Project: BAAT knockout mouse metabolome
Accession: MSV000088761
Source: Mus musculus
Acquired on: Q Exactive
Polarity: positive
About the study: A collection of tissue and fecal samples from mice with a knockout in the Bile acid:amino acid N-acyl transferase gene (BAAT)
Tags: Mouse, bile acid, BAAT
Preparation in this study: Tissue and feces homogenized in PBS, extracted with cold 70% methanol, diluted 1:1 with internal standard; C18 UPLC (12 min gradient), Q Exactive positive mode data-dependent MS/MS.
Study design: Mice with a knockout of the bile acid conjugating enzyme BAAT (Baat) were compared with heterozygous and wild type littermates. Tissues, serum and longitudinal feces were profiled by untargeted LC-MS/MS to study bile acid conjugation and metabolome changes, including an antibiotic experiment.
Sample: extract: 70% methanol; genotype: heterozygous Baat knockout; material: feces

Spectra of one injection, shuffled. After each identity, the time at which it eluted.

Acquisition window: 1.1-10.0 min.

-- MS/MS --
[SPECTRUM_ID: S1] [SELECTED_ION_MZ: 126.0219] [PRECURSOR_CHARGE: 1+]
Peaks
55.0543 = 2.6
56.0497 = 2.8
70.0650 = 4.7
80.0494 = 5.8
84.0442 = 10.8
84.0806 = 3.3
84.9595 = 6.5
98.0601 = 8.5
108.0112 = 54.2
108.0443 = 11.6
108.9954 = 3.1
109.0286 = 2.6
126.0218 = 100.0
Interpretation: Ion formula C2H8NO3S+; adduct and structure open. Likely class: Organic sulfonic acids and derivatives. May be an in-source fragment. Confidence 1.00. Retention time: 83 s.
Assigned peaks: 108.0112 = C2H6NO2S+ (H2O lost); 108.9954 = C2H5O3S+ (NH3 lost); 126.0218 = C2H8NO3S+ precursor

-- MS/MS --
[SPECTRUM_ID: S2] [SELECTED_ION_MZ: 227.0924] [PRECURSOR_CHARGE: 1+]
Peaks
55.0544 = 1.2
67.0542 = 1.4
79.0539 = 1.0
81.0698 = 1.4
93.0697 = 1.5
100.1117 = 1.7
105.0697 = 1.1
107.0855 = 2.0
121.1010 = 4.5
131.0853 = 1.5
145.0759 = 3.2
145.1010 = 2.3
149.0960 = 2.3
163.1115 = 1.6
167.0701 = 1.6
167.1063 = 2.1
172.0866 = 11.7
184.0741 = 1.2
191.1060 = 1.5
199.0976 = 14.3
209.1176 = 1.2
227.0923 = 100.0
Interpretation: Ion C12H11N4O+, likely [M+H]+ of C12H10N4O; structure open. Confidence 0.95. Retention time: 266 s.
Assigned peaks: 55.0544 = C4H7+; 67.0542 = C5H7+; 79.0539 = C6H7+; 105.0697 = C8H9+; 131.0853 = C10H11+ (C2N4O lost); 145.0759 = C9H9N2+ (C3H2N2O lost); 172.0866 = C10H10N3+ (C2HNO lost); 199.0976 = C11H11N4+ (CO lost); 227.0923 = C12H11N4O+ precursor

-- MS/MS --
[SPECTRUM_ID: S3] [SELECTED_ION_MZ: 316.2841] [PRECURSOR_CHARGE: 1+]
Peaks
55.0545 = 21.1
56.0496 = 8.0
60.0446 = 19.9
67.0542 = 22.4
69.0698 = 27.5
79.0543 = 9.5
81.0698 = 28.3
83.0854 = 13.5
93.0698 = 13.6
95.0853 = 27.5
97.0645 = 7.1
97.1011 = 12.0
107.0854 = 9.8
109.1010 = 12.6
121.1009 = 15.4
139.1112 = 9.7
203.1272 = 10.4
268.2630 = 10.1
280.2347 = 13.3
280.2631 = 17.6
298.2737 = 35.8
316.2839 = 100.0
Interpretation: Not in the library, but it fragments like SPB 17:1;O2 offset by +30.0106 = +CH2O. (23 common, 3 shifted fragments) Likely C18H37NO3, observed as [M+H]+. The link is tentative. Retention time: 322 s.
Assigned peaks: 55.0545 = C4H7+; 56.0496 = C3H6N+; 60.0446 = C2H6NO+; 67.0542 = C5H7+; 69.0698 = C5H9+; 79.0543 = C6H7+; 81.0698 = C6H9+; 83.0854 = C6H11+; 93.0698 = C7H9+; 95.0853 = C7H11+; 97.0645 = C6H9O+; 97.1011 = C7H13+; 107.0854 = C8H11+; 109.1010 = C8H13+; 121.1009 = C9H13+; 139.1112 = C9H15O+; 268.2630 = C17H34NO+ (CH4O2 lost); 280.2631 = C18H34NO+ (2 H2O lost); 298.2737 = C18H36NO2+ (H2O lost); 316.2839 = C18H38NO3+ precursor

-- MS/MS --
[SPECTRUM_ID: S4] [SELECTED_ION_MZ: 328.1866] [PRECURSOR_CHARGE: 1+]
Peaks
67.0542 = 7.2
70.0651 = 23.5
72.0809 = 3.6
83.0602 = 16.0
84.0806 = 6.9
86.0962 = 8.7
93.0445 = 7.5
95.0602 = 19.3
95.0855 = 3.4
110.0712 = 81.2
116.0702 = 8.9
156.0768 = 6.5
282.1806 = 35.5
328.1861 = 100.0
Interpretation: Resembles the [M+H]+ spectrum of a known compound (CCCCCCCCC(=O)NC(Cc1c[nH]cn1)C(=O)O, m/z 296.1969); the precursor differs by +O2. (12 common, 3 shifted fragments) Likely C15H25N3O5, observed as [M+H]+. The link is tentative. Retention time: 218 s.
Assigned peaks: 70.0651 = C4H8N+; 72.0809 = C4H10N+; 83.0602 = C4H7N2+; 84.0806 = C5H10N+; 86.0962 = C5H12N+; 93.0445 = C5H5N2+; 95.0602 = C5H7N2+; 110.0712 = C5H8N3+; 116.0702 = C5H10NO2+; 156.0768 = C6H10N3O2+; 282.1806 = C14H24N3O3+ (CH2O2 lost); 328.1861 = C15H26N3O5+ precursor

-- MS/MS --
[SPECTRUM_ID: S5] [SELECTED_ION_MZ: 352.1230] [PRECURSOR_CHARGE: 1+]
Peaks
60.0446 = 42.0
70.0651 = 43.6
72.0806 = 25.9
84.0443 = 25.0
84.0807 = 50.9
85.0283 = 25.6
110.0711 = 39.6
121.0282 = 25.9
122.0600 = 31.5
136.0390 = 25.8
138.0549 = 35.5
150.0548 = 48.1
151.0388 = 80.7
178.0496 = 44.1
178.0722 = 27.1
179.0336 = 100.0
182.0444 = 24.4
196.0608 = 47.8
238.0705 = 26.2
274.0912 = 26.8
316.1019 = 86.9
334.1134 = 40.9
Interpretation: Ion formula C13H22NO10+; adduct and structure open. Likely class: Organooxygen compounds. Confidence 0.97. Retention time: 67 s.
Assigned peaks: 60.0446 = C2H6NO+; 70.0651 = C4H8N+; 72.0806 = C4H10N+; 84.0443 = C4H6NO+; 84.0807 = C5H10N+; 85.0283 = C4H5O2+; 121.0282 = C7H5O2+; 122.0600 = C7H8NO+; 136.0390 = C7H6NO2+; 138.0549 = C7H8NO2+; 150.0548 = C8H8NO2+; 151.0388 = C8H7O3+; 178.0496 = C9H8NO3+; 179.0336 = C9H7O4+; 182.0444 = C8H8NO4+; 238.0705 = C11H12NO5+; 274.0912 = C11H16NO7+ (C2H6O3 lost); 316.1019 = C13H18NO8+ (2 H2O lost); 334.1134 = C13H20NO9+ (H2O lost)

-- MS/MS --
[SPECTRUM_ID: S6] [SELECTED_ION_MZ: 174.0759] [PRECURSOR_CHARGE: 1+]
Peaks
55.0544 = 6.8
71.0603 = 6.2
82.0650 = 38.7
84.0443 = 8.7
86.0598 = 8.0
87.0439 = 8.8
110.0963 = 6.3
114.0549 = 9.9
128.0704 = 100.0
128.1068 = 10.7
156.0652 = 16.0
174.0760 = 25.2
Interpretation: Ion C7H12NO4+, likely [M+H]+ of C7H11NO4; structure open. Confidence 0.80. Retention time: 66 s.
Assigned peaks: 55.0544 = C4H7+; 82.0650 = C5H8N+ (C2H4O4 lost); 84.0443 = C4H6NO+ (C3H6O3 lost); 86.0598 = C4H8NO+ (C3H4O3 lost); 87.0439 = C4H7O2+ (C3H5NO2 lost); 114.0549 = C5H8NO2+ (C2H4O2 lost); 128.0704 = C6H10NO2+ (CH2O2 lost); 156.0652 = C7H10NO3+ (H2O lost); 174.0760 = C7H12NO4+ precursor

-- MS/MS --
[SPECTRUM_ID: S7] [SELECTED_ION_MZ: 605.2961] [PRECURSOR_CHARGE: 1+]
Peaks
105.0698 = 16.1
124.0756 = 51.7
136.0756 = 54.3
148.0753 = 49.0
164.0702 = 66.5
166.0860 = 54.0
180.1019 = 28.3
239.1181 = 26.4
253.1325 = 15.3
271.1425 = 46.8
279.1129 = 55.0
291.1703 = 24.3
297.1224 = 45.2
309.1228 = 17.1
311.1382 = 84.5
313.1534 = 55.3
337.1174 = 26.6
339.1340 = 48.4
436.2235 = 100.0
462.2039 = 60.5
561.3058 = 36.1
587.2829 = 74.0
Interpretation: Ion C33H41N4O7+, likely [M+H]+ of C33H40N4O7; structure open. Likely class: Tetrapyrroles and derivatives. Confidence 0.94. Retention time: 316 s.
Assigned peaks: 105.0698 = C8H9+; 124.0756 = C7H10NO+; 136.0756 = C8H10NO+; 148.0753 = C9H10NO+; 164.0702 = C9H10NO2+; 166.0860 = C9H12NO2+; 180.1019 = C10H14NO2+; 239.1181 = C15H15N2O+; 253.1325 = C16H17N2O+; 279.1129 = C17H15N2O2+; 291.1703 = C16H23N2O3+; 297.1224 = C17H17N2O3+; 309.1228 = C18H17N2O3+; 311.1382 = C18H19N2O3+; 313.1534 = C18H21N2O3+; 337.1174 = C19H17N2O4+; 339.1340 = C19H19N2O4+; 436.2235 = C25H30N3O4+; 462.2039 = C28H30O6+•; 561.3058 = C32H41N4O5+ (CO2 lost)

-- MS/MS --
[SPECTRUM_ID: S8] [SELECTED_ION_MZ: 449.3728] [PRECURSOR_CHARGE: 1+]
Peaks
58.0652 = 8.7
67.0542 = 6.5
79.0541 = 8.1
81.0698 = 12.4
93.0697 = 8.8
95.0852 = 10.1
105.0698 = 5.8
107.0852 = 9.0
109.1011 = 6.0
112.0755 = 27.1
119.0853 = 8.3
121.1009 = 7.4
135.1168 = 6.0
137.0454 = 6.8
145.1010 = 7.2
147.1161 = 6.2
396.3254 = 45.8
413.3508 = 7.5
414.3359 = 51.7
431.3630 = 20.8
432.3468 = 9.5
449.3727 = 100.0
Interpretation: Ion C27H49N2O3+, likely [M+H]+ of C27H48N2O3; structure open. Likely class: Steroids and steroid derivatives. Confidence 0.95. Retention time: 319 s.
Assigned peaks: 58.0652 = C3H8N+; 67.0542 = C5H7+; 79.0541 = C6H7+; 81.0698 = C6H9+; 93.0697 = C7H9+; 95.0852 = C7H11+; 105.0698 = C8H9+; 107.0852 = C8H11+; 109.1011 = C8H13+; 112.0755 = C6H10NO+; 119.0853 = C9H11+; 121.1009 = C9H13+; 135.1168 = C10H15+; 145.1010 = C11H13+; 147.1161 = C11H15+; 396.3254 = C27H42NO+ (2 H2O + NH3 lost); 413.3508 = C27H45N2O+ (2 H2O lost); 414.3359 = C27H44NO2+ (H2O + NH3 lost); 431.3630 = C27H47N2O2+ (H2O lost); 432.3468 = C27H46NO3+ (NH3 lost); 449.3727 = C27H49N2O3+ precursor
Possible structures for C27H48N2O3 [M+H]+ (probability): CC(CCC(=O)NCCCN)C1CCC2C3CCC4CC(O)CCC4(C)C3CC(O)C12C (in silico): 0.08; CC(CCC(=O)NCCCN)C1CCC2C3C(O)CC4CCCCC4(C)C3CC(O)C12C (in silico): 0.06; none of these: 0.86

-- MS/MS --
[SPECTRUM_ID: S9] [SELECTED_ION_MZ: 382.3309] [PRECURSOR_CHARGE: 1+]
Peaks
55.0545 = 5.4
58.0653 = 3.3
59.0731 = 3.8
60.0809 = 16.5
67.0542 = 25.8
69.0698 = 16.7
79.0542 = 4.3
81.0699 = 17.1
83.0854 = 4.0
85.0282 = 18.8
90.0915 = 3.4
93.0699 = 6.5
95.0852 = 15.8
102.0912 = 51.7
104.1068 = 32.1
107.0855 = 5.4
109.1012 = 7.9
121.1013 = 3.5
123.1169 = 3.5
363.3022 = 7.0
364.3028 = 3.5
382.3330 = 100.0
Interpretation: Ion formula C23H44NO3+; adduct and structure open. Likely class: Fatty Acyls. Confidence 1.00. Retention time: 350 s.
Assigned peaks: 55.0545 = C4H7+; 58.0653 = C3H8N+; 60.0809 = C3H10N+; 67.0542 = C5H7+; 69.0698 = C5H9+; 79.0542 = C6H7+; 81.0699 = C6H9+; 83.0854 = C6H11+; 85.0282 = C4H5O2+; 90.0915 = C4H12NO+; 93.0699 = C7H9+; 95.0852 = C7H11+; 102.0912 = C5H12NO+; 104.1068 = C5H14NO+; 107.0855 = C8H11+; 109.1012 = C8H13+; 121.1013 = C9H13+; 123.1169 = C9H15+; 382.3330 = C23H44NO3+ precursor

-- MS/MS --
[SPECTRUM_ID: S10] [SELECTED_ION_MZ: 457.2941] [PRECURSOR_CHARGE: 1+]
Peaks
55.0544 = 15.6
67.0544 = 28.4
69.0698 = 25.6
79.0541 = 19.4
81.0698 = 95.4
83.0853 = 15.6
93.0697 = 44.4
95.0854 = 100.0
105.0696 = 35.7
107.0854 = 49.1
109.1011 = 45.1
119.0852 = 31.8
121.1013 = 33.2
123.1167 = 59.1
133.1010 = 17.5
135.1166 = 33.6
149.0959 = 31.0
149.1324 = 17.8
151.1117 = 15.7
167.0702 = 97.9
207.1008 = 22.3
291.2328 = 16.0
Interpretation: Best ion formula, uncertain: C28H41O5+. Confidence 0.78. Retention time: 455 s.
Assigned peaks: 55.0544 = C4H7+; 67.0544 = C5H7+; 69.0698 = C5H9+; 79.0541 = C6H7+; 81.0698 = C6H9+; 83.0853 = C6H11+; 93.0697 = C7H9+; 95.0854 = C7H11+; 105.0696 = C8H9+; 107.0854 = C8H11+; 109.1011 = C8H13+; 119.0852 = C9H11+; 121.1013 = C9H13+; 123.1167 = C9H15+; 133.1010 = C10H13+; 135.1166 = C10H15+; 149.0959 = C10H13O+; 149.1324 = C11H17+; 151.1117 = C10H15O+; 167.0702 = C9H11O3+; 207.1008 = C12H15O3+

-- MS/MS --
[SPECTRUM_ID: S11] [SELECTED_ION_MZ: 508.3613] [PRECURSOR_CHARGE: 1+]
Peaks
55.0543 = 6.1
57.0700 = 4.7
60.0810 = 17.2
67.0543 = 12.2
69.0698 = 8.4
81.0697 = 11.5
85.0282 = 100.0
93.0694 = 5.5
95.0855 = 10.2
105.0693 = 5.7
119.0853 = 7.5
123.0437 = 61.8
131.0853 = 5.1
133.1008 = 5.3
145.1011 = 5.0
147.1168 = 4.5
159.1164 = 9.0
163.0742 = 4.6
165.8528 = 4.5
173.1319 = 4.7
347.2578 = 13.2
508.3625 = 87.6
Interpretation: Fragments are those of a acylcarnitine. Mass fits CAR 22:4;O2, C29H49NO6, as [M+H]+. Only the carbons, unsaturation and extra oxygens of the chain are known. Retention time: 349 s.
Assigned peaks: 55.0543 = C4H7+; 57.0700 = C4H9+; 60.0810 = C3H10N+; 67.0543 = C5H7+; 69.0698 = C5H9+; 81.0697 = C6H9+; 85.0282 = C4H5O2+; 93.0694 = C7H9+; 95.0855 = C7H11+; 105.0693 = C8H9+; 119.0853 = C9H11+; 123.0437 = C7H7O2+; 131.0853 = C10H11+; 133.1008 = C10H13+; 145.1011 = C11H13+; 147.1168 = C11H15+; 159.1164 = C12H15+; 163.0742 = C10H11O2+; 173.1319 = C13H17+; 347.2578 = C22H35O3+; 508.3625 = C29H50NO6+ precursor

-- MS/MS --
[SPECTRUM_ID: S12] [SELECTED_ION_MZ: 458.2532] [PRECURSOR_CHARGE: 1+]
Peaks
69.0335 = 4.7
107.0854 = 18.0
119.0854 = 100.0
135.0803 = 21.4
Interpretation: Level 4: C25H33N5O2 | [M+Na]+. Retention time: 376 s.
Assigned peaks: 69.0335 = C4H5O+; 107.0854 = C8H11+; 119.0854 = C9H11+; 135.0803 = C9H11O+

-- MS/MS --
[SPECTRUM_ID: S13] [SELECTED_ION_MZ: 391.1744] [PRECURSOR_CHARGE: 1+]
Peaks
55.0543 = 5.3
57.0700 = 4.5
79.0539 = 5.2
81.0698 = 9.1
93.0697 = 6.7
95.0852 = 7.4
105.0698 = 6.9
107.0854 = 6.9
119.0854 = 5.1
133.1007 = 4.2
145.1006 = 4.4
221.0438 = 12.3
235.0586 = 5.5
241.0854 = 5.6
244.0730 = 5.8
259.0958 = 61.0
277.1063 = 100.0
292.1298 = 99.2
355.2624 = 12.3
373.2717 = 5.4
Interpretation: Ion C21H27O7+, likely [M+H]+ of C21H26O7; structure open. Confidence 0.82. Retention time: 329 s.
Assigned peaks: 55.0543 = C4H7+; 57.0700 = C4H9+; 79.0539 = C6H7+; 81.0698 = C6H9+; 93.0697 = C7H9+; 95.0852 = C7H11+; 105.0698 = C8H9+; 107.0854 = C8H11+; 119.0854 = C9H11+; 133.1007 = C10H13+; 145.1006 = C11H13+; 221.0438 = C11H9O5+; 241.0854 = C15H13O3+; 259.0958 = C15H15O4+; 277.1063 = C15H17O5+; 292.1298 = C16H20O5+•
